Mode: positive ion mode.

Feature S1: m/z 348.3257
'69.0695','1' = C5H9+
'83.0851','2' = C6H11+
'91.0538','5' = C7H7+
'97.1007','2' = C7H13+
'111.1164','1' = C8H15+
'135.0801','1'
'136.1117','15' = C9H14N+
'137.1151','1'
'211.2052','3' = C14H27O+
'212.2087','1'
'213.2103','1'
'240.2682','4' = C16H34N+
'241.2718','1'
'256.2631','4' = C16H34NO+ loss of C7H8
'257.2664','1'
'348.3254','100' = C23H42NO+ precursor
-> Ion formula C23H42NO+; adduct and structure open. Likely class: Benzene and substituted derivatives. Confidence 1.00. RT 8.4 min.

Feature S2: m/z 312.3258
'127.1112','100' = C8H15O+
'155.1425','18' = C10H19O+
'186.2210','17' = C12H28N+
'312.3249','74' = C20H42NO+ precursor
-> Ion formula C20H42NO+; adduct and structure open. Possibly formed in the source. Confidence 1.00. RT 8.4 min.

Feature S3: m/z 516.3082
'86.0960','5' = C5H12N+
'104.1064','36' = C5H14NO+
'184.0726','100' = C5H15NO4P+
'185.0764','3'
'499.2594','5'
'516.3122','7' = C26H47NO7P+ precursor
-> lysophosphatidylcholine; LPC 18:4; C26H46NO7P; [M+H]+. RT 8.4 min.

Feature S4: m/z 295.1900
'83.0851','5' = C6H11+
'85.0280','33' = C4H5O2+
'101.0229','19' = C4H5O3+
'121.1007','5' = C9H13+
'133.1008','4' = C10H13+
'139.1113','18' = C9H15O+
'161.0957','6' = C11H13O+
'165.0542','5' = C9H9O3+
'175.1113','15' = C12H15O+
'179.1062','8' = C11H15O2+
'193.1219','26' = C12H17O2+
'195.1739','6' = C13H23O+
'203.1062','13'
'221.1167','100' = C13H17O3+ loss of C4H10O
'222.1201','3'
'239.1272','39' = C13H19O4+ loss of C4H8
'249.1842','6' = C16H25O2+ loss of CH2O2
'277.1792','4' = C17H25O3+ loss of H2O
'295.1901','14' = C17H27O4+ precursor
-> Likely formula C17H26O4 ([M+H]+, ion C17H27O4+). Confidence 0.87. RT 8.5 min.

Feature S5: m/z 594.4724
'104.1067','4' = C5H14NO+
'121.0650','3'
'152.1428','29' = C10H18N+
'184.0730','15' = C9H12O4+•
'224.2003','100' = C14H26NO+
'250.2160','19' = C16H28NO+
'252.1942','5' = C15H26NO2+
'372.1490','6'
'374.1467','12'
'491.4341','3'
'540.4369','4'
'558.3752','9'
'558.4460','27'
'576.4619','60' = C35H62NO5+ loss of H2O
'594.4775','30' = C35H64NO6+ precursor
-> Ion formula C35H64NO6+; adduct and structure open. Confidence 0.99. RT 8.5 min.

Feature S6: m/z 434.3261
'112.1116','87' = C7H14N+
'113.1148','6'
'177.1270','6' = C12H17O+
'416.3151','34' = C26H42NO3+ loss of H2O
'417.3182','9'
'434.3254','100' = C26H44NO4+ precursor
-> Ion formula C26H44NO4+; adduct and structure open. Likely class: Steroids and steroid derivatives. Confidence 1.00. RT 8.6 min.

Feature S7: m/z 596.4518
'104.1063','4' = C5H14NO+
'111.0802','4' = C7H11O+
'130.0417','9'
'135.0798','4' = C9H11O+
'148.0521','5'
'156.1011','29' = C8H14NO2+
'175.1480','6' = C13H19+
'184.0728','20' = C9H12O4+•
'266.2100','5' = C16H28NO2+
'284.2211','14' = C16H30NO3+
'294.2056','12' = C17H28NO3+
'295.2256','6' = C18H31O3+
'312.2160','48' = C17H30NO4+
'374.3044','6' = C24H40NO2+
'375.3071','15'
'518.4144','6'
'524.3658','5'
'528.4540','4'
'542.4264','14'
'560.4302','77' = C34H58NO5+ loss of 2 H2O
'578.4402','96' = C34H60NO6+ loss of H2O
'596.4514','100' = C34H62NO7+ precursor
-> Ion formula C34H62NO7+; adduct and structure open. Confidence 0.91. RT 8.6 min.

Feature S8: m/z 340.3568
'91.0538','2'
'99.0800','1'
'155.1426','40' = C10H19O+
'156.1458','1'
'186.2213','3' = C12H28N+
'248.1946','2'
'340.3564','100' = C22H46NO+ precursor
-> Ion formula C22H46NO+; adduct and structure open. Confidence 1.00. RT 8.8 min.

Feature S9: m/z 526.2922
'67.0538','6' = C5H7+
'79.0537','6' = C6H7+
'81.0694','8' = C6H9+
'91.0536','8' = C7H7+
'93.0694','11' = C7H9+
'95.0849','9' = C7H11+
'102.0545','7' = C4H8NO2+
'105.0694','9' = C8H9+
'107.0850','7' = C8H11+
'119.0847','11' = C9H11+
'121.1005','6' = C9H13+
'131.0847','9' = C10H11+
'133.1006','9' = C10H13+
'145.1006','8' = C11H13+
'147.1161','5' = C11H15+
'159.1160','6' = C12H15+
'161.1315','5' = C12H17+
'184.0725','8' = C5H15NO4P+
'234.1116','10' = C13H16NO3+
'337.2338','6'
'338.2375','7'
'385.2721','100' = C25H37O3+
-> Ion formula C27H45NO7P+; adduct and structure open. Confidence 1.00. RT 8.9 min.

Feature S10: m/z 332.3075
'91.0537','1'
'119.0849','1'
'136.1116','5'
'289.1769','1'
'296.3302','12' = C20H42N+ loss of HCl
'297.3338','2'
'332.3065','100' = C20H43ClN+ precursor
-> Ion formula C20H43ClN+; adduct and structure open. Likely class: Organonitrogen compounds. Confidence 0.96. RT 8.9 min.

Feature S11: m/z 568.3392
'86.0960','3'
'104.1067','3'
'184.0727','100' = C5H15NO4P+
-> Lipid: LPC 22:6 (C30H50NO7P, [M+H]+). RT 9.0 min.

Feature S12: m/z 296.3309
'69.0694','1' = C5H9+
'156.1741','6' = C10H22N+
'158.1899','1' = C10H24N+
'184.2053','12' = C12H26N+
'185.2088','1'
'186.2210','1' = C12H28N+
'296.3296','100' = C20H42N+ precursor
-> Ion formula C20H42N+; adduct and structure open. Confidence 1.00. RT 9.0 min.

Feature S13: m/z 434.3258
'112.1117','100' = C7H14N+
'113.1148','8'
'177.1270','6' = C12H17O+
'398.3043','3'
'416.3152','32' = C26H42NO3+ loss of H2O
'417.3185','11'
'434.3254','92' = C26H44NO4+ precursor
-> Ion formula C26H44NO4+; adduct and structure open. Confidence 1.00. RT 9.0 min.

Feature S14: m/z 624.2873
'156.1012','5' = C8H14NO2+
'434.2617','3'
'490.2884','4' = C35H37FN+
'508.2989','16' = C35H39FNO+
'520.3890','5'
'526.3098','100' = C35H41FNO2+ loss of CH3ClO3
'580.4099','7'
'606.2752','6' = C36H42ClFNO4+ loss of H2O
-> Level 4: C36H44ClFNO5+. RT 9.3 min.

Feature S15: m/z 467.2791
'327.1586','1' = C20H23O4+
'351.1950','7' = C23H27O3+
'352.1987','1'
'355.1534','1' = C21H23O5+
'365.2100','1' = C24H29O3+
'383.2209','2' = C24H31O4+ loss of C5H8O
'393.2053','3' = C25H29O4+ loss of C4H10O
'394.2089','1'
'411.2158','13' = C25H31O5+ loss of C4H8
'412.2193','4'
'439.2835','1' = C28H39O4+ loss of CO
'449.2637','1'
'467.2781','100' = C29H39O5+ precursor
-> Ion formula C29H39O5+; adduct and structure open. Confidence 0.90. RT 9.4 min.

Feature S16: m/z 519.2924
'291.1199','1' = C14H20NaO5+
'303.1560','1' = C16H24NaO4+
'375.1768','2' = C19H28NaO6+
'393.1876','5' = C19H30NaO7+
'394.1909','1'
'411.2493','1' = C24H36NaO4+
'415.2086','1'
'429.2601','14' = C24H38NaO5+ loss of C3H6O3
'430.2632','3'
'483.2700','1'
'501.2810','11' = C27H42NaO7+ loss of H2O
'502.2845','3'
'519.2913','100' = C27H44NaO8+ precursor
-> Likely formula C27H44O8 ([M+Na]+, ion C27H44NaO8+). Confidence 0.95. RT 9.4 min.

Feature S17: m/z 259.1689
'57.0695','1'
'175.1115','1' = C12H15O+ loss of C5H8O
'188.0824','1'
'199.1114','1'
'199.1475','1' = C15H19+ loss of C2H4O2
'203.1060','19' = C13H15O2+ loss of C4H8
'231.2501','1'
'241.1578','2' = C17H21O+ loss of H2O
'241.1923','1'
'259.1683','100' = C17H23O2+ precursor
-> Ion formula C17H23O2+; adduct and structure open. Confidence 0.99. RT 9.5 min.

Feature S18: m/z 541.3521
'95.0852','4' = C7H11+
'97.0649','4'
'109.1009','6' = C8H13+
'155.0695','7' = C8H11O3+
'161.0954','14' = C11H13O+
'163.1106','4' = C11H15O+
'203.1061','11' = C13H15O2+
'211.1318','9' = C12H19O3+
'219.1733','10' = C15H23O+
'233.1528','100' = C15H21O2+
'247.1688','7' = C16H23O2+
'263.1634','8' = C16H23O3+
'277.1790','9' = C17H25O3+
'279.1949','4'
'287.2364','11' = C20H31O+
'317.1385','4'
'317.1754','4'
'331.2257','6' = C21H31O3+
'341.3024','4'
'373.1997','30' = C22H29O5+
'471.2723','5' = C28H39O6+ loss of C5H10
'485.2494','4'
-> Precursor ion composition C33H49O6+; no structure assigned. RT 10.0 min.

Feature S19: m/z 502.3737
'71.0851','14' = C5H11+
'85.1006','14' = C6H13+
'87.0435','6' = C4H7O2+
'89.0592','95'
'107.0697','8' = C4H11O3+
'121.0643','76' = C8H9O+
'130.0857','5'
'133.0854','100'
'135.0799','10' = C9H11O+
'139.0752','5' = C8H11O2+
'147.0799','20' = C10H11O+
'149.0956','22' = C10H13O+
'163.1114','13' = C11H15O+
'165.0904','95' = C10H13O2+
'177.1117','23'
'198.1114','7' = C10H16NO3+
'209.1165','32' = C12H17O3+
'247.2047','21' = C17H27O+
'271.1531','7' = C14H23O5+
'291.2309','54'
'315.1784','6' = C16H27O6+
'359.2047','31' = C18H31O7+
-> Ion formula C27H52NO7+; adduct and structure open. Likely class: Benzene and substituted derivatives. Confidence 1.00. RT 10.0 min.

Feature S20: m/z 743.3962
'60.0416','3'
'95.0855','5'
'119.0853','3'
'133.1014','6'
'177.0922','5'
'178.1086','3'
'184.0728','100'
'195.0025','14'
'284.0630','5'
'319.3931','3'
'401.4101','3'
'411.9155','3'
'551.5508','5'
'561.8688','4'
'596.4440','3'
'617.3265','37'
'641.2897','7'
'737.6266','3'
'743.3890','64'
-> Not annotated. RT 10.0 min.

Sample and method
Source given for the study: environmental samples
Mass spectrometer: LTQ Orbitrap Elite
Sample: method: LC-MS/MS positive mode, LTQ Orbitrap Elite; setting: surf zone; latitude and longitude as deposited: 32.87 N, 117.26 W; material: seawater or river water; extract: PPL solid-phase extraction
Dataset: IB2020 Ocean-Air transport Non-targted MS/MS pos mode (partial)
